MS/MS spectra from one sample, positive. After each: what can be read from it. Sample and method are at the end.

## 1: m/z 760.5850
125.0004;26
184.0740;1000 <C5H15NO4P+>
185.0792;53
760.5875;453 <precursor>
ID: C42H83NO8P+; most likely C42H82NO8P as [M+H]+. No structure assigned. RT 13.3 min.

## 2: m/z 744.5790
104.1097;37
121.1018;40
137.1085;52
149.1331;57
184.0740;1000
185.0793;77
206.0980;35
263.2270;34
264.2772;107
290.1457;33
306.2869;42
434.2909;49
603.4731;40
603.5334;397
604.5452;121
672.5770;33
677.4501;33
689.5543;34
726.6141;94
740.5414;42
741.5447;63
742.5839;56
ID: No annotation. RT 13.1 min.

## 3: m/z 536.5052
97.1025;43
106.0678;33
236.2403;150
237.2379;43
250.2525;60 <C17H32N+>
251.2601;45
254.2466;46 <C16H32NO+>
262.2539;532 <C18H32N+>
263.2555;77
264.2660;67
280.2645;67 <C18H34NO+>
281.2668;39
282.2781;34
381.7938;31
470.8252;31
488.4902;30
500.4837;77 <C34H62NO+ loss of 2 H2O>
518.4938;1000 <C34H64NO2+ loss of H2O>
519.4476;82
519.4931;273
520.5009;92
533.3611;36
ID: C34H66NO3+; most likely C34H65NO3 as [M+H]+. No structure assigned. Class: Sphingolipids. RT 13.2 min.

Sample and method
Organism: Mus musculus
MS platform: maXis
Antibiotics: none
Method: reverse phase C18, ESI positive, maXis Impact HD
Treatment: high-fat diet
Strain: C57Bl/6
Extract: ethanol-water (9:1)
Material: feces
Time: 11 months
Genotype: Iga knockout
Health: obese no IgA
Dataset: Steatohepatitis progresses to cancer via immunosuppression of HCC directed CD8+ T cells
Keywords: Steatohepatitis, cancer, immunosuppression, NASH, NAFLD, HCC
